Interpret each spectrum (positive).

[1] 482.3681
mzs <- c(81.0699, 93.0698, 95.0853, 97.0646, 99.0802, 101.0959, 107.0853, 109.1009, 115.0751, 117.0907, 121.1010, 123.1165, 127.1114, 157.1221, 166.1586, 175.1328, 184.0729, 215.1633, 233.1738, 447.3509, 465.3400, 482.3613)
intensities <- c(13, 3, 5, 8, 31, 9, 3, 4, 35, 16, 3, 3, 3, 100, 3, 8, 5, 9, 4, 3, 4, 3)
label <- c("C6H9+", NA, "C7H11+", "C6H9O+", "C6H11O+", "C6H13O+", NA, "C8H13+", "C6H11O2+", "C6H13O2+", NA, NA, NA, "C9H17O2+", NA, "C9H19O3+", NA, "C12H23O3+", NA, NA, "C24H49O8+ loss of NH3", NA)
Interpretation: Likely formula C24H48O8 ([M+NH4]+, ion C24H52NO8+). Confidence 0.94. Retention 579 s.

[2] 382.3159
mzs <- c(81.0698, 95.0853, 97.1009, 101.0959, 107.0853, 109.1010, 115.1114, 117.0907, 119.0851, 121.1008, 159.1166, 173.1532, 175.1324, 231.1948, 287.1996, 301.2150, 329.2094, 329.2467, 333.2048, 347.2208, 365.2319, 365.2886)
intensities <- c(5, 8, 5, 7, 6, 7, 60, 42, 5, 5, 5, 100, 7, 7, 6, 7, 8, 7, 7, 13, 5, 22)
label <- c("C6H9+", "C7H11+", "C7H13+", "C6H13O+", "C8H11+", "C8H13+", "C7H15O+", "C6H13O2+", "C9H11+", NA, NA, "C10H21O2+", "C9H19O3+", NA, NA, NA, NA, NA, NA, NA, NA, "C19H41O6+ loss of NH3")
Interpretation: Likely formula C19H40O6 ([M+NH4]+, ion C19H44NO6+). Class: Organooxygen compounds. Confidence 0.95. Retention 579 s.

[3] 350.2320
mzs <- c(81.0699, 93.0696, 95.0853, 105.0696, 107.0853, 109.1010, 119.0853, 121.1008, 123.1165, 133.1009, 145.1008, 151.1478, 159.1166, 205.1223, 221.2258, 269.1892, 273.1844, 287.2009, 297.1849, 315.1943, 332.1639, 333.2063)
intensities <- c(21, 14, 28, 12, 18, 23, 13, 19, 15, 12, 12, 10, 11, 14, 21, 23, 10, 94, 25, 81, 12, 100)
label <- c("C6H9+", "C7H9+", "C7H11+", "C8H9+", "C8H11+", "C8H13+", "C9H11+", NA, "C9H15+", NA, NA, "C11H19+", NA, "C13H17O2+", "C16H29+", "C19H25O+ loss of CH7NO3", "C18H25O2+ loss of C2H7NO2", NA, "C20H25O2+ loss of 2 H2O + NH3", "C20H27O3+ loss of H2O + NH3", NA, "C20H29O4+ loss of NH3")
Interpretation: Likely formula C20H28O4 ([M+NH4]+, ion C20H32NO4+). Confidence 0.95. Retention 580 s.

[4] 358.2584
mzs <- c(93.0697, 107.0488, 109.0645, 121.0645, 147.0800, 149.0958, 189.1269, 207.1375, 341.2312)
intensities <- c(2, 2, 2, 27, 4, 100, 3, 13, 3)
label <- c(NA, NA, NA, "C8H9O+", NA, "C10H13O+", NA, NA, NA)
Interpretation: Precursor ion composition C19H36NO5+; no structure assigned. Retention 585 s.

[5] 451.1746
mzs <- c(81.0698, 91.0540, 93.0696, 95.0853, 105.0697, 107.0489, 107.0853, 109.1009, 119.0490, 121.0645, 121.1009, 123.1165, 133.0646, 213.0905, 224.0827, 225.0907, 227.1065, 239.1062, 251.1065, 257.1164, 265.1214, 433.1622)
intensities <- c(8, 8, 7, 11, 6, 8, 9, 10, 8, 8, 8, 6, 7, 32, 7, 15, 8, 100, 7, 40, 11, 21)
label <- c("C6H9+", "C7H7+", "C7H9+", "C7H11+", "C8H9+", "C7H7O+", "C8H11+", "C8H13+", "C8H7O+", "C8H9O+", NA, "C9H15+", "C9H9O+", "C14H13O2+", NA, "C15H13O2+", "C15H15O2+", "C16H15O2+", "C17H15O2+", "C16H17O3+", "C18H17O2+", "C26H25O6+ loss of H2O")
Interpretation: Precursor ion composition C26H27O7+; no structure assigned. Retention 592 s.

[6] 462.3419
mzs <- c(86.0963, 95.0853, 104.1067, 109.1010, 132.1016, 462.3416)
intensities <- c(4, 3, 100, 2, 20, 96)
label <- c(NA, NA, "C5H14NO+", NA, "C6H14NO2+", "C24H48NO7+ precursor")
Interpretation: Ion formula C24H48NO7+; adduct and structure open. Confidence 0.90. Retention 595 s.

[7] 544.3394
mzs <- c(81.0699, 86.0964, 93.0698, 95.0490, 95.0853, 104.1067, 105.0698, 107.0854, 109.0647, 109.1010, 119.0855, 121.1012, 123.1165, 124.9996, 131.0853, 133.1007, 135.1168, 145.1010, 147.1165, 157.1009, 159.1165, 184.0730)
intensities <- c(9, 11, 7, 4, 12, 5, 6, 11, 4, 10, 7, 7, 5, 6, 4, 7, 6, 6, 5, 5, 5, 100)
label <- c("C6H9+", "C5H12N+", "C7H9+", "C6H7O+", "C7H11+", "C5H14NO+", "C8H9+", "C8H11+", "C7H9O+", "C8H13+", "C9H11+", NA, "C9H15+", "C2H6O4P+", "C10H11+", NA, "C10H15+", NA, "C11H15+", "C12H13+", NA, "C5H15NO4P+")
Interpretation: lysophosphatidylcholine; LPC 20:4; C28H50NO7P; [M+H]+. Retention 598 s.

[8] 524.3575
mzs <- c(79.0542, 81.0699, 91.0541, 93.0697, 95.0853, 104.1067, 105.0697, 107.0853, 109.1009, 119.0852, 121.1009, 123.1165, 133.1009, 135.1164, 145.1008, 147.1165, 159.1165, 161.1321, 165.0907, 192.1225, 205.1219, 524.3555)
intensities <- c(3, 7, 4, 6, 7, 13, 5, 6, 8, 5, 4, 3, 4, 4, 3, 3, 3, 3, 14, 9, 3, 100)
label <- c("C6H7+", "C6H9+", "C7H7+", "C7H9+", "C7H11+", "C5H14NO+", "C8H9+", "C8H11+", "C8H13+", "C9H11+", NA, "C9H15+", NA, "C10H15+", NA, "C11H15+", NA, "C12H17+", "C10H13O2+", "C8H18NO4+", "C13H17O2+", "C29H50NO7+ precursor")
Interpretation: Ion formula C29H50NO7+; adduct and structure open. Confidence 0.91. Retention 598 s.

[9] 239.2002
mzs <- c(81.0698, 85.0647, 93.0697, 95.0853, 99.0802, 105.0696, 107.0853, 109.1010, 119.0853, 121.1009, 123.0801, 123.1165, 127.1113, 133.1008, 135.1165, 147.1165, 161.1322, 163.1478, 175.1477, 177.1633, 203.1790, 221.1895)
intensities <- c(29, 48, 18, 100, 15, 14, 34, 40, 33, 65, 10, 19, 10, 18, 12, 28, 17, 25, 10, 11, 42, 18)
label <- c("C6H9+", "C5H9O+", "C7H9+", "C7H11+", "C6H11O+", "C8H9+", "C8H11+", "C8H13+", "C9H11+", NA, "C8H11O+", "C9H15+", "C8H15O+", NA, "C10H15+", NA, "C12H17+ loss of C3H10O2", "C12H19+ loss of C3H8O2", "C13H19+ loss of C2H8O2", "C13H21+ loss of C2H6O2", "C15H23+ loss of 2 H2O", "C15H25O+ loss of H2O")
Interpretation: Likely formula C15H26O2 ([M+H]+, ion C15H27O2+). Class: Prenol lipids. Confidence 0.95. Retention 598 s.

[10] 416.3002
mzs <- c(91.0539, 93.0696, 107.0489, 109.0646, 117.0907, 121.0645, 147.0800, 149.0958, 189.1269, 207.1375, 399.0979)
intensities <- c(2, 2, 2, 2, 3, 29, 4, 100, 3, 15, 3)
label <- c(NA, NA, NA, NA, NA, "C8H9O+", "C10H11O+", "C10H13O+", NA, "C13H19O2+", NA)
Interpretation: Best ion formula, uncertain: C22H42NO6+. Confidence 0.67. Retention 601 s.

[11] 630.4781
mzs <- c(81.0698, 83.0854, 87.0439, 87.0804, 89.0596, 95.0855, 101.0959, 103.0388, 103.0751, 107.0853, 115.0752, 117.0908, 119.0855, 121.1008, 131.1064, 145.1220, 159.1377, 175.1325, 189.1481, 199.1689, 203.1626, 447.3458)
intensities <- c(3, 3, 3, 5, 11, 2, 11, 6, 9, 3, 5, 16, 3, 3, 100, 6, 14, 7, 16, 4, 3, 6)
label <- c(NA, NA, NA, "C5H11O+", "C4H9O2+", NA, "C6H13O+", "C4H7O3+", "C5H11O2+", NA, "C6H11O2+", "C6H13O2+", NA, NA, "C7H15O2+", "C8H17O2+", "C9H19O2+", "C9H19O3+", "C10H21O3+", "C12H23O2+", NA, NA)
Interpretation: Likely formula C31H64O11 ([M+NH4]+, ion C31H68NO11+). Class: Organooxygen compounds. Confidence 0.93. Retention 602 s.

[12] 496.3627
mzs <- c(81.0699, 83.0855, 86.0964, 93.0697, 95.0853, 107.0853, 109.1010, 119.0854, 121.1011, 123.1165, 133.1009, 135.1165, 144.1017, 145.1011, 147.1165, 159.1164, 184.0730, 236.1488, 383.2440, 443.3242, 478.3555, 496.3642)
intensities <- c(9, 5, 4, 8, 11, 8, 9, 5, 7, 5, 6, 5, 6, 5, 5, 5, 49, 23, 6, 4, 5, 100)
label <- c("C6H9+", "C6H11+", NA, "C7H9+", "C7H11+", "C8H11+", "C8H13+", "C9H11+", NA, "C9H15+", NA, "C10H15+", "C7H14NO2+", NA, "C11H15+", NA, NA, "C10H22NO5+", NA, NA, NA, "C28H50NO6+ precursor")
Interpretation: Lipid: LDGTS 18:3 (C28H49NO6, [M+H]+). Retention 603 s.

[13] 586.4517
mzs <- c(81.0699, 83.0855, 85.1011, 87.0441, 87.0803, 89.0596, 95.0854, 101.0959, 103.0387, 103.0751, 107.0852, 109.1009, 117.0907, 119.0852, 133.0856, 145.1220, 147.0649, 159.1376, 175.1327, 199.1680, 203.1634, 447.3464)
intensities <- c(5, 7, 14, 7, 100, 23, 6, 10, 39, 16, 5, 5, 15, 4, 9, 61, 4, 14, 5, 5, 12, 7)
label <- c("C6H9+", "C6H11+", "C6H13+", "C4H7O2+", "C5H11O+", "C4H9O2+", "C7H11+", "C6H13O+", "C4H7O3+", "C5H11O2+", "C8H11+", "C8H13+", "C6H13O2+", "C9H11+", NA, "C8H17O2+", NA, "C9H19O2+", "C9H19O3+", "C12H23O2+", "C11H23O3+", NA)
Interpretation: Likely formula C29H60O10 ([M+NH4]+, ion C29H64NO10+). Class: Organooxygen compounds. Confidence 0.93. Retention 605 s.

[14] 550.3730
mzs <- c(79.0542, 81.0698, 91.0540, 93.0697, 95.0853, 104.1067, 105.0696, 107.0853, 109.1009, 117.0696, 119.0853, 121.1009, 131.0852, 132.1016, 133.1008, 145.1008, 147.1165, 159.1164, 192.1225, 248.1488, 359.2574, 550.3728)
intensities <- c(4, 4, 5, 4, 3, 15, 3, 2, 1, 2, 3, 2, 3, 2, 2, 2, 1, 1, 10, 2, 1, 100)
label <- c("C6H7+", "C6H9+", "C7H7+", "C7H9+", "C7H11+", "C5H14NO+", "C8H9+", "C8H11+", "C8H13+", "C9H9+", "C9H11+", NA, "C10H11+", "C6H14NO2+", NA, NA, "C11H15+", NA, "C8H18NO4+", "C11H22NO5+", "C23H35O3+", "C31H52NO7+ precursor")
Interpretation: Best ion formula, uncertain: C31H52NO7+. Confidence 0.76. Retention 610 s.

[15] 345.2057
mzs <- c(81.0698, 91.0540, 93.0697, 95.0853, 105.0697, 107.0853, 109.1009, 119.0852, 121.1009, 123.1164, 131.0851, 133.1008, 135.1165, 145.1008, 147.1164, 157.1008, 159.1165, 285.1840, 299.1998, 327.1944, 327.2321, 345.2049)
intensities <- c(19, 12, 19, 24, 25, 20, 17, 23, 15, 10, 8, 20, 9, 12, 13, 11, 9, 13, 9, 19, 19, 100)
label <- c("C6H9+", "C7H7+", "C7H9+", "C7H11+", "C8H9+", "C8H11+", "C8H13+", "C9H11+", NA, "C9H15+", "C10H11+", NA, "C10H15+", NA, "C11H15+", "C12H13+", NA, "C19H25O2+ loss of C2H4O2", "C20H27O2+ loss of CH2O2", "C21H27O3+ loss of H2O", NA, "C21H29O4+ precursor")
Interpretation: Ion formula C21H29O4+; adduct and structure open. Confidence 1.00. Retention 611 s.

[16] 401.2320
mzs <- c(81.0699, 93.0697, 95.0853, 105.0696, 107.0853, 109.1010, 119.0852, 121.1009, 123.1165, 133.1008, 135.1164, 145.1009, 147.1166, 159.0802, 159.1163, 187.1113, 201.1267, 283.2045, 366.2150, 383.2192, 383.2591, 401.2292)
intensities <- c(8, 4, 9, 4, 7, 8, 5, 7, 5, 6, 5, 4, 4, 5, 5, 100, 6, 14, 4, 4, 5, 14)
label <- c("C6H9+", "C7H9+", "C7H11+", "C8H9+", "C8H11+", "C8H13+", "C9H11+", NA, "C9H15+", NA, "C10H15+", NA, "C11H15+", "C11H11O+", NA, "C13H15O+", "C14H17O+", "C20H27O+", NA, NA, NA, "C24H33O5+ precursor")
Interpretation: Ion formula C24H33O5+; adduct and structure open. Class: Prenol lipids. Confidence 0.99. Retention 612 s.

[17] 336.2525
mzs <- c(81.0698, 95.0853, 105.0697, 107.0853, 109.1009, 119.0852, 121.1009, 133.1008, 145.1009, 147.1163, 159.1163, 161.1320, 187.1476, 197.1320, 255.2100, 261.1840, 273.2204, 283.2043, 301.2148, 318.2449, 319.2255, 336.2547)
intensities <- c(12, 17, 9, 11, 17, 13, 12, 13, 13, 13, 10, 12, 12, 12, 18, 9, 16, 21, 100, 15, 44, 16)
label <- c("C6H9+", "C7H11+", "C8H9+", "C8H11+", "C8H13+", "C9H11+", NA, NA, NA, "C11H15+", NA, "C12H17+", "C14H19+", NA, "C19H27+ loss of CH7NO3", "C17H25O2+ loss of C3H9NO", "C19H29O+ loss of CH5NO2", "C20H27O+ loss of 2 H2O + NH3", "C20H29O2+ loss of H2O + NH3", NA, "C20H31O3+ loss of NH3", "C20H34NO3+ precursor")
Interpretation: Likely formula C20H30O3 ([M+NH4]+, ion C20H34NO3+). Confidence 0.91. Retention 615 s.

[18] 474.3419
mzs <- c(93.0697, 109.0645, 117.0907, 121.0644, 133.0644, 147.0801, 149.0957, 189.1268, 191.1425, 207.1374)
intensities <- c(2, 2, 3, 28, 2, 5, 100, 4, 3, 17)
label <- c(NA, NA, NA, "C8H9O+", NA, "C10H11O+", "C10H13O+", "C13H17O+", NA, "C13H19O2+")
Interpretation: Best ion formula, uncertain: C25H48NO7+. This ion alone may not settle the call. Confidence 0.76. Retention 617 s.

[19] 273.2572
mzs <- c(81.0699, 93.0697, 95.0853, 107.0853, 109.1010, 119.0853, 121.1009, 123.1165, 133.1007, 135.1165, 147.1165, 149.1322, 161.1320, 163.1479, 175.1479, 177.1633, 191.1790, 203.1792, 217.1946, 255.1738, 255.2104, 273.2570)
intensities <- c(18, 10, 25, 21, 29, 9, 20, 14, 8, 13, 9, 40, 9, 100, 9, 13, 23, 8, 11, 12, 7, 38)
label <- c("C6H9+", "C7H9+", "C7H11+", "C8H11+", "C8H13+", "C9H11+", NA, "C9H15+", NA, "C10H15+", "C11H15+", "C11H17+", "C12H17+", "C12H19+", "C13H19+ loss of C7H14", "C13H21+ loss of C7H12", "C14H23+ loss of C6H10", "C15H23+ loss of C5H10", "C16H25+ loss of C4H8", NA, NA, "C20H33+ precursor")
Interpretation: Ion formula C20H33+; adduct and structure open. Confidence 1.00. Retention 628 s.

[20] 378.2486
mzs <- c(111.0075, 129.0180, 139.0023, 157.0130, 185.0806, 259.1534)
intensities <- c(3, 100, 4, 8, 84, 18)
label <- c("C5H3O3+", "C5H5O4+", NA, "C6H5O5+", "C9H13O4+", "C13H23O5+")
Interpretation: [M+NH4]+, C18H32O7, CCCCOC(=O)CC(O)(CC(=O)OCCCC)C(=O)OCCCC, Tributyl citrate [level 2]. Belongs to Carboxylic acids and derivatives. Retention 632 s.
